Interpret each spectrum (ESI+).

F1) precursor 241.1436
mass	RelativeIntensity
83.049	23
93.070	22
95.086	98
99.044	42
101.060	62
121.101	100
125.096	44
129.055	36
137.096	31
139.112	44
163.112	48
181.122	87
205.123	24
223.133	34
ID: Composition C13H21O4+; not identified further. Confidence 0.99. Retention 175 s.
Peaks: 223.133 C13H19O3+ loss of H2O; 205.123 C13H17O2+ loss of 2 H2O; 181.122 C11H17O2+ loss of C2H4O2; 163.112 C11H15O+ loss of C2H6O3; 139.112 C9H15O+; 137.096 C9H13O+; 129.055 C6H9O3+; 101.060 C5H9O2+; 99.044 C5H7O2+; 95.086 C7H11+; 93.070 C7H9+; 83.049 C5H7O+

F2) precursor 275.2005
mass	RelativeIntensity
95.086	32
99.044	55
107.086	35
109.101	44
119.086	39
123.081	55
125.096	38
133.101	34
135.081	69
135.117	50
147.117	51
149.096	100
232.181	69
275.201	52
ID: Composition C18H27O2+; not identified further. Confidence 1.00. Retention 178 s.
Peaks: 275.201 C18H27O2+ (precursor); 232.181 C16H24O+•; 149.096 C10H13O+; 147.117 C11H15+; 135.081 C9H11O+; 119.086 C9H11+; 109.101 C8H13+; 107.086 C8H11+; 99.044 C5H7O2+; 95.086 C7H11+

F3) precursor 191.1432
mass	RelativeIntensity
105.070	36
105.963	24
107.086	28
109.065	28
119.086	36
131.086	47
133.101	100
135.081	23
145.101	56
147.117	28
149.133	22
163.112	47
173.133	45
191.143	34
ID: Composition C13H19O+; not identified further. Confidence 1.00. Retention 179 s.
Peaks: 191.143 C13H19O+ (precursor); 173.133 C13H17+ loss of H2O; 163.112 C11H15O+ loss of C2H4; 149.133 C11H17+ loss of C2H2O; 147.117 C11H15+ loss of C2H4O; 145.101 C11H13+ loss of C2H6O; 135.081 C9H11O+ loss of C4H8; 131.086 C10H11+ loss of C3H8O; 119.086 C9H11+ loss of C4H8O; 109.065 C7H9O+ loss of C6H10; 107.086 C8H11+ loss of C5H8O; 105.070 C8H9+ loss of C5H10O

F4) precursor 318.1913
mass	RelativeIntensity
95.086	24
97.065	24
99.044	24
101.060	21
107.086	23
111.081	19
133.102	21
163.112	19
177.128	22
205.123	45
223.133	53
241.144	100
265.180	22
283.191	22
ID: C15H28NO6+; most likely C15H24O6 as [M+NH4]+. No structure assigned. Confidence 0.96. Retention 179 s.
Peaks: 241.144 C13H21O4+ loss of C2H7NO2; 223.133 C13H19O3+ loss of C2H9NO3; 205.123 C13H17O2+; 177.128 C12H17O+; 163.112 C11H15O+; 111.081 C7H11O+; 107.086 C8H11+; 101.060 C5H9O2+; 99.044 C5H7O2+; 97.065 C6H9O+; 95.086 C7H11+

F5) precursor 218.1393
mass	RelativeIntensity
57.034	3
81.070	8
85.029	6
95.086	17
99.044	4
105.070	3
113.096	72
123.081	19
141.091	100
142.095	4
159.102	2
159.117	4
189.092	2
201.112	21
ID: C10H20NO4+; most likely C10H16O4 as [M+NH4]+. No structure assigned. Confidence 0.99. Retention 180 s.
Peaks: 201.112 C10H17O4+ loss of NH3; 141.091 C8H13O2+ loss of C2H7NO2; 113.096 C7H13O+; 99.044 C5H7O2+; 95.086 C7H11+; 85.029 C4H5O2+; 81.070 C6H9+

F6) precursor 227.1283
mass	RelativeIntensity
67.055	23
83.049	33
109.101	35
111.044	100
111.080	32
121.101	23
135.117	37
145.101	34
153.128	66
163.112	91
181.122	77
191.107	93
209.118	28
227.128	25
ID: Composition C12H19O4+; not identified further. May be an in-source fragment. Confidence 1.00. Retention 181 s.
Peaks: 227.128 C12H19O4+ (precursor); 209.118 C12H17O3+ loss of H2O; 191.107 C12H15O2+ loss of 2 H2O; 181.122 C11H17O2+ loss of CH2O2; 163.112 C11H15O+ loss of CH2O2 + H2O; 153.128 C10H17O+ loss of C2H2O3; 145.101 C11H13+ loss of CH6O4; 111.080 C7H11O+; 111.044 C6H7O2+; 109.101 C8H13+; 83.049 C5H7O+; 67.055 C5H7+

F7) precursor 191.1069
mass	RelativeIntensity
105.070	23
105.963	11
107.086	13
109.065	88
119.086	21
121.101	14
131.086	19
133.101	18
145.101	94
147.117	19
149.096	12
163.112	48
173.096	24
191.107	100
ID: Composition C12H15O2+; not identified further. Confidence 1.00. Retention 181 s.
Peaks: 191.107 C12H15O2+ (precursor); 173.096 C12H13O+ loss of H2O; 163.112 C11H15O+ loss of CO; 149.096 C10H13O+ loss of C2H2O; 147.117 C11H15+ loss of CO2; 145.101 C11H13+ loss of CH2O2; 131.086 C10H11+ loss of C2H4O2; 119.086 C9H11+ loss of C3H4O2; 109.065 C7H9O+ loss of C5H6O; 107.086 C8H11+ loss of C4H4O2; 105.070 C8H9+ loss of C4H6O2

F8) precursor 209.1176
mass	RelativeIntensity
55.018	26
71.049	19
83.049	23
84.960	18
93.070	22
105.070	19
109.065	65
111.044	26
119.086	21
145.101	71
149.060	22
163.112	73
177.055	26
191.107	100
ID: Composition C12H17O3+; not identified further. May be an in-source fragment. Confidence 1.00. Retention 182 s.
Peaks: 191.107 C12H15O2+ loss of H2O; 163.112 C11H15O+ loss of CH2O2; 149.060 C9H9O2+ loss of C3H8O; 145.101 C11H13+ loss of CH2O2 + H2O; 119.086 C9H11+ loss of C3H6O3; 111.044 C6H7O2+ loss of C6H10O; 109.065 C7H9O+; 105.070 C8H9+; 93.070 C7H9+; 83.049 C5H7O+; 71.049 C4H7O+; 55.018 C3H3O+

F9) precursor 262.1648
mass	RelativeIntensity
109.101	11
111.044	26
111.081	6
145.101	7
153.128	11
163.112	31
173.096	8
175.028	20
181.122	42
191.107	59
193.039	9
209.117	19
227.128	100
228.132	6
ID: C12H24NO5+; most likely C12H20O5 as [M+NH4]+. No structure assigned. Confidence 0.98. Retention 182 s.
Candidates for C12H20O5 [M+NH4]+, with the chance of each: 4-Oxododecanedioic acid, O=C(O)CCCCCCCC(=O)CCC(=O)O: 0.30; 6-Oxododecanedioic acid, O=C(O)CCCCCC(=O)CCCCC(=O)O: 0.04; something else: 0.66
Peaks: 227.128 C12H19O4+ loss of H2O + NH3; 209.117 C12H17O3+ loss of 2 H2O + NH3; 191.107 C12H15O2+ loss of H9NO3; 181.122 C11H17O2+ loss of CH7NO3; 173.096 C12H13O+ loss of H11NO4; 163.112 C11H15O+ loss of CH9NO4; 153.128 C10H17O+; 145.101 C11H13+; 111.081 C7H11O+; 111.044 C6H7O2+; 109.101 C8H13+

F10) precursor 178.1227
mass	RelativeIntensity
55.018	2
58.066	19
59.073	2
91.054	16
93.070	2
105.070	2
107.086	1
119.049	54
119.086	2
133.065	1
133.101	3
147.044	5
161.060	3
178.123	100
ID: Composition C11H16NO+; not identified further. Confidence 1.00. Retention 183 s.
Candidates for C11H16NO [M]+, with the chance of each: (2-formylphenyl)methyl-trimethylazanium, C[N+](C)(C)Cc1ccccc1C=O: 0.16; trimethyl(phenacyl)azanium, C[N+](C)(C)CC(=O)c1ccccc1: 0.09; (3-formylphenyl)methyl-trimethylazanium, C[N+](C)(C)Cc1cccc(C=O)c1: 0.06; something else: 0.69
Peaks: 178.123 C11H16NO+ (precursor); 119.049 C8H7O+ loss of C3H9N; 91.054 C7H7+ loss of C4H9NO; 58.066 C3H8N+

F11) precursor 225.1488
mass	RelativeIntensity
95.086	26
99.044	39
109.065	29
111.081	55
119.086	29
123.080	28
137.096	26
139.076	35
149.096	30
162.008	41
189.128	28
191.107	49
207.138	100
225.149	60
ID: Composition C13H21O3+; not identified further. Confidence 1.00. Retention 184 s.
Peaks: 225.149 C13H21O3+ (precursor); 207.138 C13H19O2+ loss of H2O; 191.107 C12H15O2+ loss of CH6O; 189.128 C13H17O+ loss of 2 H2O; 149.096 C10H13O+ loss of C3H8O2; 139.076 C8H11O2+ loss of C5H10O; 137.096 C9H13O+ loss of C4H8O2; 119.086 C9H11+; 111.081 C7H11O+; 109.065 C7H9O+; 99.044 C5H7O2+; 95.086 C7H11+

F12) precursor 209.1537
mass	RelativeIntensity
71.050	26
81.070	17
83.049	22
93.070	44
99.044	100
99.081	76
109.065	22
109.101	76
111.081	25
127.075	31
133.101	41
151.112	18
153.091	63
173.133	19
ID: Composition C13H21O2+; not identified further. Confidence 1.00. Retention 185 s.
Peaks: 173.133 C13H17+ loss of 2 H2O; 153.091 C9H13O2+ loss of C4H8; 151.112 C10H15O+ loss of C3H6O; 127.075 C7H11O2+ loss of C6H10; 111.081 C7H11O+ loss of C6H10O; 109.101 C8H13+; 109.065 C7H9O+; 99.081 C6H11O+; 99.044 C5H7O2+; 93.070 C7H9+; 83.049 C5H7O+; 81.070 C6H9+; 71.050 C4H7O+

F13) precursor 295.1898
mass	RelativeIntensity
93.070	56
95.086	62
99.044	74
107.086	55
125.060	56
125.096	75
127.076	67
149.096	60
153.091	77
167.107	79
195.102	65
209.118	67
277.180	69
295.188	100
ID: Composition C17H27O4+; not identified further. Confidence 0.99. Retention 186 s.
Peaks: 295.188 C17H27O4+ (precursor); 277.180 C17H25O3+ loss of H2O; 209.118 C12H17O3+ loss of C5H10O; 195.102 C11H15O3+; 167.107 C10H15O2+; 153.091 C9H13O2+; 149.096 C10H13O+; 127.076 C7H11O2+; 125.060 C7H9O2+; 107.086 C8H11+; 99.044 C5H7O2+; 95.086 C7H11+; 93.070 C7H9+

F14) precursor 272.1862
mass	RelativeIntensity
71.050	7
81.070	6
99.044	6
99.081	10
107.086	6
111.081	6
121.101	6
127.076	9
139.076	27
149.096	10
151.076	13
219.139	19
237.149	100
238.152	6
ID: C14H26NO4+; most likely C14H22O4 as [M+NH4]+. No structure assigned. Confidence 0.98. Retention 186 s.
Candidates for C14H22O4 [M+NH4]+, with the chance of each: tetradecane-2,5,8,11-tetrone, CCCC(=O)CCC(=O)CCC(=O)CCC(C)=O: 0.15; something else: 0.85
Peaks: 237.149 C14H21O3+ loss of H2O + NH3; 219.139 C14H19O2+ loss of 2 H2O + NH3; 149.096 C10H13O+; 139.076 C8H11O2+; 127.076 C7H11O2+; 111.081 C7H11O+; 107.086 C8H11+; 99.081 C6H11O+; 99.044 C5H7O2+; 81.070 C6H9+; 71.050 C4H7O+

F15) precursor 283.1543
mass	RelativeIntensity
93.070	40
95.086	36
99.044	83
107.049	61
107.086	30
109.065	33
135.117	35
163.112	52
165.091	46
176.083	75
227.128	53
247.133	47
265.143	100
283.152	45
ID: Composition C15H23O5+; not identified further. Confidence 1.00. Retention 189 s.
Peaks: 283.152 C15H23O5+ (precursor); 265.143 C15H21O4+ loss of H2O; 247.133 C15H19O3+ loss of 2 H2O; 227.128 C12H19O4+ loss of C3H4O; 176.083 C11H12O2+•; 165.091 C10H13O2+; 163.112 C11H15O+; 109.065 C7H9O+; 107.086 C8H11+; 107.049 C7H7O+; 99.044 C5H7O2+; 95.086 C7H11+; 93.070 C7H9+

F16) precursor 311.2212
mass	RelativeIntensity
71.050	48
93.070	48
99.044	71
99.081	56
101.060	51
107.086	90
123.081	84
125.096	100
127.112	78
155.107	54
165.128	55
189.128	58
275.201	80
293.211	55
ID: Composition C18H31O4+; not identified further. Confidence 1.00. Retention 192 s.
Peaks: 293.211 C18H29O3+ loss of H2O; 275.201 C18H27O2+ loss of 2 H2O; 165.128 C11H17O+; 155.107 C9H15O2+; 127.112 C8H15O+; 107.086 C8H11+; 101.060 C5H9O2+; 99.081 C6H11O+; 99.044 C5H7O2+; 93.070 C7H9+; 71.050 C4H7O+

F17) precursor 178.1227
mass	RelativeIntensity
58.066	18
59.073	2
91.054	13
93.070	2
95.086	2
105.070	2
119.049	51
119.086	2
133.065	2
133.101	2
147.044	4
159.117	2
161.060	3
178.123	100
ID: Composition C11H16NO+; not identified further. Confidence 1.00. Retention 193 s.
Candidates for C11H16NO [M]+, with the chance of each: (2-formylphenyl)methyl-trimethylazanium, C[N+](C)(C)Cc1ccccc1C=O: 0.16; trimethyl(phenacyl)azanium, C[N+](C)(C)CC(=O)c1ccccc1: 0.09; (3-formylphenyl)methyl-trimethylazanium, C[N+](C)(C)Cc1cccc(C=O)c1: 0.06; something else: 0.69
Peaks: 178.123 C11H16NO+ (precursor); 119.049 C8H7O+ loss of C3H9N; 105.070 C8H9+ loss of C3H7NO; 91.054 C7H7+ loss of C4H9NO; 58.066 C3H8N+

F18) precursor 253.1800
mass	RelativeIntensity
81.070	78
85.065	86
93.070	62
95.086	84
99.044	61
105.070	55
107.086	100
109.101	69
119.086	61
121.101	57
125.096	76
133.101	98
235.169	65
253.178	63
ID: Tentative: 7-methylidene-10-oxo-4-propan-2-ylundec-5-enoic acid (C15H24O3, [M+H]+), C=C(C=CC(CCC(=O)O)C(C)C)CCC(C)=O, or a close isomer. Ambiguous: Walleminone (C=C1CC(O)C(O)C(C)C(=O)CC2C1CC2(C)C) fits too. (Lipids and lipid-like molecules / Fatty Acyls). Retention 193 s.
Peaks: 253.178 C15H25O3+ (precursor); 235.169 C15H23O2+ loss of H2O; 119.086 C9H11+; 109.101 C8H13+; 107.086 C8H11+; 105.070 C8H9+; 99.044 C5H7O2+; 95.086 C7H11+; 93.070 C7H9+; 85.065 C5H9O+; 81.070 C6H9+

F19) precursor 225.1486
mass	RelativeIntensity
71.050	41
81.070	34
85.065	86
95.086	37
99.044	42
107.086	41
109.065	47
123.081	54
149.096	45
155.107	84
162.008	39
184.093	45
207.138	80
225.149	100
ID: Composition C13H21O3+; not identified further. Confidence 1.00. Retention 196 s.
Peaks: 225.149 C13H21O3+ (precursor); 207.138 C13H19O2+ loss of H2O; 155.107 C9H15O2+ loss of C4H6O; 149.096 C10H13O+ loss of C3H8O2; 109.065 C7H9O+; 107.086 C8H11+; 99.044 C5H7O2+; 95.086 C7H11+; 85.065 C5H9O+; 81.070 C6H9+; 71.050 C4H7O+

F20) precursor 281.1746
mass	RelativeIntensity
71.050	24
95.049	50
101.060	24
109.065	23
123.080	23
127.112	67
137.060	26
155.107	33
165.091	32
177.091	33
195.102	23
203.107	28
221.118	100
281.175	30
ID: Composition C16H25O4+; not identified further. Confidence 0.99. Retention 198 s.
Peaks: 281.175 C16H25O4+ (precursor); 221.118 C13H17O3+ loss of C3H8O; 203.107 C13H15O2+ loss of C3H10O2; 195.102 C11H15O3+ loss of C5H10O; 177.091 C11H13O2+; 165.091 C10H13O2+; 155.107 C9H15O2+; 137.060 C8H9O2+; 127.112 C8H15O+; 109.065 C7H9O+; 101.060 C5H9O2+; 95.049 C6H7O+; 71.050 C4H7O+

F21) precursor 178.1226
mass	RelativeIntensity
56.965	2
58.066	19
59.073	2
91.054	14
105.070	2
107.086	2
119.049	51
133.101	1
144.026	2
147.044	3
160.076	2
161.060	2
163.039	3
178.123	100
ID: Composition C11H16NO+; not identified further. Confidence 1.00. Retention 204 s.
Candidates for C11H16NO [M]+, with the chance of each: (2-formylphenyl)methyl-trimethylazanium, C[N+](C)(C)Cc1ccccc1C=O: 0.16; trimethyl(phenacyl)azanium, C[N+](C)(C)CC(=O)c1ccccc1: 0.09; (3-formylphenyl)methyl-trimethylazanium, C[N+](C)(C)Cc1cccc(C=O)c1: 0.06; something else: 0.69
Peaks: 178.123 C11H16NO+ (precursor); 119.049 C8H7O+ loss of C3H9N; 91.054 C7H7+ loss of C4H9NO; 58.066 C3H8N+

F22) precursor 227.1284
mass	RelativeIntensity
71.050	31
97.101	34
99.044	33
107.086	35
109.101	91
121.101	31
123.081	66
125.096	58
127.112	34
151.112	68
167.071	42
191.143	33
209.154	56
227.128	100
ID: Composition C12H19O4+; not identified further. Confidence 1.00. Retention 214 s.
Peaks: 227.128 C12H19O4+ (precursor); 167.071 C9H11O3+ loss of C3H8O; 151.112 C10H15O+ loss of C2H4O3; 127.112 C8H15O+; 109.101 C8H13+; 107.086 C8H11+; 99.044 C5H7O2+; 97.101 C7H13+; 71.050 C4H7O+

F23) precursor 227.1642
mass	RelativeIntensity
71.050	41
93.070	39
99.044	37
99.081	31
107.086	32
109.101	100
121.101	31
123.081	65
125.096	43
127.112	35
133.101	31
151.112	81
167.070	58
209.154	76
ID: Composition C13H23O3+; not identified further. Confidence 1.00. Retention 215 s.
Peaks: 209.154 C13H21O2+ loss of H2O; 151.112 C10H15O+ loss of C3H8O2; 127.112 C8H15O+; 109.101 C8H13+; 107.086 C8H11+; 99.081 C6H11O+; 99.044 C5H7O2+; 93.070 C7H9+; 71.050 C4H7O+

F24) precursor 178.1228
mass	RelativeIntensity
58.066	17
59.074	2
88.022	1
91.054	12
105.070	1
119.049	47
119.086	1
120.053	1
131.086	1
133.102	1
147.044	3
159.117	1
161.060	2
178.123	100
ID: Composition C11H16NO+; not identified further. Confidence 1.00. Retention 216 s.
Candidates for C11H16NO [M]+, with the chance of each: (2-formylphenyl)methyl-trimethylazanium, C[N+](C)(C)Cc1ccccc1C=O: 0.16; trimethyl(phenacyl)azanium, C[N+](C)(C)CC(=O)c1ccccc1: 0.09; (3-formylphenyl)methyl-trimethylazanium, C[N+](C)(C)Cc1cccc(C=O)c1: 0.06; something else: 0.69
Peaks: 178.123 C11H16NO+ (precursor); 119.049 C8H7O+ loss of C3H9N; 91.054 C7H7+ loss of C4H9NO; 58.066 C3H8N+

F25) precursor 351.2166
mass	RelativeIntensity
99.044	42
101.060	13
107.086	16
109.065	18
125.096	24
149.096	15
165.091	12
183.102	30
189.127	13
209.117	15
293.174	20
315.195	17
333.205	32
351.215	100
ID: Composition C20H31O5+; not identified further. Confidence 1.00. Retention 218 s.
Peaks: 351.215 C20H31O5+ (precursor); 333.205 C20H29O4+ loss of H2O; 315.195 C20H27O3+ loss of 2 H2O; 293.174 C17H25O4+ loss of C3H6O; 209.117 C12H17O3+; 189.127 C13H17O+; 183.102 C10H15O3+; 165.091 C10H13O2+; 149.096 C10H13O+; 109.065 C7H9O+; 107.086 C8H11+; 101.060 C5H9O2+; 99.044 C5H7O2+

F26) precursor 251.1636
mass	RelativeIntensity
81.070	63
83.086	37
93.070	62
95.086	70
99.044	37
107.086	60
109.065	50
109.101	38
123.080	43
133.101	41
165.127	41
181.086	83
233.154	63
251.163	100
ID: Composition C15H23O3+; not identified further. Confidence 1.00. Retention 223 s.
Peaks: 251.163 C15H23O3+ (precursor); 233.154 C15H21O2+ loss of H2O; 181.086 C10H13O3+ loss of C5H10; 165.127 C11H17O+ loss of C4H6O2; 109.101 C8H13+; 109.065 C7H9O+; 107.086 C8H11+; 99.044 C5H7O2+; 95.086 C7H11+; 93.070 C7H9+; 83.086 C6H11+; 81.070 C6H9+

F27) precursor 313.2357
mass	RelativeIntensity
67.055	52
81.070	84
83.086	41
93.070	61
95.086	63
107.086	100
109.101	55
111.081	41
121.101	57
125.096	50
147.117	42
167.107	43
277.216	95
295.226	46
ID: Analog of FA 18:3;O; mass difference +18.0106, +H2O. That gives C18H33O4+. Likely change: water added: a hydrated form, or a less dehydrated ion of the same compound. The link is tentative. Retention 225 s.
Peaks: 295.226 C18H31O3+ loss of H2O; 277.216 C18H29O2+ loss of 2 H2O; 147.117 C11H15+; 111.081 C7H11O+; 109.101 C8H13+; 107.086 C8H11+; 95.086 C7H11+; 93.070 C7H9+; 83.086 C6H11+; 81.070 C6H9+; 67.055 C5H7+

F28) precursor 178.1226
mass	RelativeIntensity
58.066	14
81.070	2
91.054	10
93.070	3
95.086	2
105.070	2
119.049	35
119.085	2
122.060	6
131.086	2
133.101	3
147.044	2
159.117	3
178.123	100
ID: Composition C11H16NO+; not identified further. Confidence 1.00. Retention 226 s.
Candidates for C11H16NO [M]+, with the chance of each: (2-formylphenyl)methyl-trimethylazanium, C[N+](C)(C)Cc1ccccc1C=O: 0.16; trimethyl(phenacyl)azanium, C[N+](C)(C)CC(=O)c1ccccc1: 0.09; (3-formylphenyl)methyl-trimethylazanium, C[N+](C)(C)Cc1cccc(C=O)c1: 0.06; something else: 0.69
Peaks: 178.123 C11H16NO+ (precursor); 131.086 C10H11+ loss of CH5NO; 122.060 C7H8NO+ loss of C4H8; 119.085 C9H11+ loss of C2H5NO; 119.049 C8H7O+ loss of C3H9N; 105.070 C8H9+ loss of C3H7NO; 95.086 C7H11+ loss of C4H5NO; 93.070 C7H9+ loss of C4H7NO; 91.054 C7H7+ loss of C4H9NO; 81.070 C6H9+ loss of C5H7NO; 58.066 C3H8N+

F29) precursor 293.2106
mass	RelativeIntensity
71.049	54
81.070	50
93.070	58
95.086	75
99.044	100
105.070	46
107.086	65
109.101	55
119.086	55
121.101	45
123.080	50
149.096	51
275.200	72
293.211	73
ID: Composition C18H29O3+; not identified further. Likely class: Fatty Acyls. Confidence 1.00. Retention 232 s.
Peaks: 293.211 C18H29O3+ (precursor); 275.200 C18H27O2+ loss of H2O; 149.096 C10H13O+; 119.086 C9H11+; 109.101 C8H13+; 107.086 C8H11+; 105.070 C8H9+; 99.044 C5H7O2+; 95.086 C7H11+; 93.070 C7H9+; 81.070 C6H9+; 71.049 C4H7O+

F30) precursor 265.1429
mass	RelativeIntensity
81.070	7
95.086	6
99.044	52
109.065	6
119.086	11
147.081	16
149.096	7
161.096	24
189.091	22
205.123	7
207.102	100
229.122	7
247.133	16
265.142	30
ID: Composition C15H21O4+; not identified further. Confidence 1.00. Retention 234 s.
Peaks: 265.142 C15H21O4+ (precursor); 247.133 C15H19O3+ loss of H2O; 229.122 C15H17O2+ loss of 2 H2O; 207.102 C12H15O3+ loss of C3H6O; 205.123 C13H17O2+ loss of C2H4O2; 189.091 C12H13O2+ loss of C3H8O2; 161.096 C11H13O+; 149.096 C10H13O+; 147.081 C10H11O+; 119.086 C9H11+; 109.065 C7H9O+; 99.044 C5H7O2+; 95.086 C7H11+; 81.070 C6H9+

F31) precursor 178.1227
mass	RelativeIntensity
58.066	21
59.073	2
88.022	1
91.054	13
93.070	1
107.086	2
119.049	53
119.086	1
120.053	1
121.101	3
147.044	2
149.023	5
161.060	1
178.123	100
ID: Composition C11H16NO+; not identified further. Confidence 1.00. Retention 237 s.
Candidates for C11H16NO [M]+, with the chance of each: (2-formylphenyl)methyl-trimethylazanium, C[N+](C)(C)Cc1ccccc1C=O: 0.16; trimethyl(phenacyl)azanium, C[N+](C)(C)CC(=O)c1ccccc1: 0.09; (3-formylphenyl)methyl-trimethylazanium, C[N+](C)(C)Cc1cccc(C=O)c1: 0.06; something else: 0.69
Peaks: 178.123 C11H16NO+ (precursor); 119.049 C8H7O+ loss of C3H9N; 91.054 C7H7+ loss of C4H9NO; 58.066 C3H8N+

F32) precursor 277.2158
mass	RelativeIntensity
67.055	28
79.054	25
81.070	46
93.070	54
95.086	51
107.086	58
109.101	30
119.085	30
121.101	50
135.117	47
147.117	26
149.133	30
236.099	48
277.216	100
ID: Composition C18H29O2+; not identified further. Confidence 1.00. Retention 242 s.
Peaks: 277.216 C18H29O2+ (precursor); 149.133 C11H17+; 147.117 C11H15+; 119.085 C9H11+; 109.101 C8H13+; 107.086 C8H11+; 95.086 C7H11+; 93.070 C7H9+; 81.070 C6H9+; 79.054 C6H7+; 67.055 C5H7+

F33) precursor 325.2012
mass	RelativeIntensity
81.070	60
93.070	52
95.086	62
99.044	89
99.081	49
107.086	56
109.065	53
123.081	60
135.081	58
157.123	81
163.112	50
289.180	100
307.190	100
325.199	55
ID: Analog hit: FA 18:2;O3 | [M+H-2H2O]+ | delta +31.9898 | +O2. That gives C18H29O5+. The formula is firmer than the structure. Retention 244 s.
Peaks: 325.199 C18H29O5+ (precursor); 307.190 C18H27O4+ loss of H2O; 289.180 C18H25O3+ loss of 2 H2O; 163.112 C11H15O+; 135.081 C9H11O+; 109.065 C7H9O+; 107.086 C8H11+; 99.044 C5H7O2+; 95.086 C7H11+; 93.070 C7H9+; 81.070 C6H9+

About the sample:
Organism or sample type: Homo sapiens
Acquired on: Q Exactive
Preparation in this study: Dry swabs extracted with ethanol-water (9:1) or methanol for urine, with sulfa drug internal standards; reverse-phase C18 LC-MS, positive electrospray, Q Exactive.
Extract: ethanol-water (9:1)
Method: C18 positive ESI, Q Exactive
Material: oral cavity
Clinical group: healthy
Title: Amerindians UrbanizationGradient
